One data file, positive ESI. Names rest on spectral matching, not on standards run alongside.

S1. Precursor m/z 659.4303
strong (>30%): 109.1012 [C8H13+]
medium (5-30%): 81.0698 [C6H9+] 91.0540 95.0854 [C7H11+] 107.0853 [C8H11+] 119.0855 [C9H11+] 121.1013 [C9H13+] 131.0854 [C10H11+] 133.1010 [C10H13+] 135.0806 [C9H11O+] 144.0660 147.0805 [C10H11O+] 149.0963 [C10H13O+] 157.1011 [C12H13+] 159.1168 [C12H15+] 161.0961 [C11H13O+] 173.0964 [C12H13O+] 195.1163 [C15H15+] 197.1328 [C15H17+] 209.1322 [C16H17+] 213.1275 215.1441 [C15H19O+]
Interpretation: C42H58O6, [M+H]+: Fucoxanthin or an isomer (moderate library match). O(C(C)=O)C1CC(C)(C)C(=C=CC(C)=CC=CC(C)=CC=CC=C(C)C=CC=C(C)C(=O)CC23OC2(C)CC(O)CC3(C)C)C(C)(O)C1. Belongs to Prenol lipids. Elutes at 468 s.

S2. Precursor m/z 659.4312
strong (>30%): 109.1013 [C8H13+]
medium (5-30%): 81.0701 [C6H9+] 105.0699 [C8H9+] 119.0860 [C9H11+] 121.1012 [C9H13+] 133.1011 [C10H13+] 135.0804 [C9H11O+] 145.1015 [C11H13+] 149.0960 [C10H13O+] 157.1014 [C12H13+] 159.0803 [C11H11O+] 161.0962 [C11H13O+] 169.1011 [C13H13+] 171.1170 [C13H15+] 183.1180 185.1324 [C14H17+] 195.1166 [C15H15+] 197.1327 [C15H17+] 209.1322 [C16H17+] 213.1273 [C15H17O+] 251.1792 [C19H23+]
weak (<5%): 147.0806 [C10H11O+]
Interpretation: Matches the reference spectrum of Fucoxanthin. Formula C42H58O6, ion [M+H]+, structure CC(=O)OC1CC(C)(C)C(=C=CC(C)=CC=CC(C)=CC=CC=C(C)C=CC=C(C)C(=O)CC23OC2(C)CC(O)CC3(C)C)C(C)(O)C1. Belongs to Lipids and lipid-like molecules / Prenol lipids. Elutes at 459 s.

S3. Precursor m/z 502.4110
strong (>30%): 109.1011 [C8H13+] 229.1431 [C12H21O4+] 313.2736 [C19H37O3+] 467.3726 [C28H51O5+]
medium (5-30%): 81.0701 [C6H9+] 83.0856 [C6H11+] 85.1011 [C6H13+] 95.0857 [C7H11+] 97.1009 [C7H13+] 123.1164 [C9H15+] 155.1059 [C9H15O2+] 173.1171 [C9H17O3+] 322.2854 461.3391
weak (<5%): 82.9783 220.8100 239.2361 [C16H31O+]
Interpretation: Composition C28H56NO6+; not identified further. Class: Glycerolipids. Elutes at 529 s.

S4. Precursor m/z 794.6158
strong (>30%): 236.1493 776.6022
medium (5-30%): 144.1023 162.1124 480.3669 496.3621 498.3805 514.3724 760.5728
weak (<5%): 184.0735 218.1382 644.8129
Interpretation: Unassigned. Elutes at 454 s.

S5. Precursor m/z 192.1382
strong (>30%): 119.0492 [C8H7O+] 192.1381 [C12H18NO+ precursor]
medium (5-30%): 100.0758 [C5H10NO+] 133.0647 [C9H9O+]
weak (<5%): 105.0696 150.1027
Interpretation: Composition C12H18NO+; not identified further. Class: Benzene and substituted derivatives. Elutes at 524 s.

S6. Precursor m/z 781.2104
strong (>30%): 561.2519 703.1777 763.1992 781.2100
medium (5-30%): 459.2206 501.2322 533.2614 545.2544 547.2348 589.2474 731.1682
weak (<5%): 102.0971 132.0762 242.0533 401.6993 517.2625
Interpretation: Unassigned. Elutes at 477 s.

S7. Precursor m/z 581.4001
strong (>30%): 133.0647 [C9H9O+] 203.1430 [C14H19O+]
medium (5-30%): 95.0855 [C7H11+] 105.0698 [C8H9+] 119.0855 [C9H11+] 121.1009 [C9H13+] 131.0856 [C10H11+] 133.1012 [C10H13+] 145.1013 [C11H13+] 147.1167 [C11H15+] 157.1007 [C12H13+] 159.1169 [C12H15+] 171.1164 [C13H15+] 173.1324 [C13H17+] 185.1324 [C14H17+] 197.1327 [C15H17+] 201.1275 [C14H17O+] 215.1432 [C15H19O+]
weak (<5%): 81.0701 [C6H9+] 93.0701 [C7H9+] 107.0857 [C8H11+] 199.1481 [C15H19+]
Interpretation: Composition C40H53O3+; not identified further. Class: Prenol lipids. Elutes at 505 s.

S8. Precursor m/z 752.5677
strong (>30%): 734.5559 [C43H76NO8+] 752.5671 [C43H78NO9+ precursor]
medium (5-30%): 100.1122 [C6H14N+] 144.1018 [C7H14NO2+] 162.1125 [C7H16NO3+] 236.1503 [C10H22NO5+] 446.3483 [C24H48NO6+] 524.3585 [C29H50NO7+]
weak (<5%): 190.8452 223.8958 314.3323 606.1445
Interpretation: Level 4: C43H77NO9 | [M+H]+. Elutes at 471 s.

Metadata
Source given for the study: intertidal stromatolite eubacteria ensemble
MS platform: Q Exactive
Preparation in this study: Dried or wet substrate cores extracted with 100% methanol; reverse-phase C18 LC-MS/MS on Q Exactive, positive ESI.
Material: stromatolite substrate core
Method: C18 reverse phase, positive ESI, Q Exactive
Extract: methanol (100%)
Core depth: top
Project: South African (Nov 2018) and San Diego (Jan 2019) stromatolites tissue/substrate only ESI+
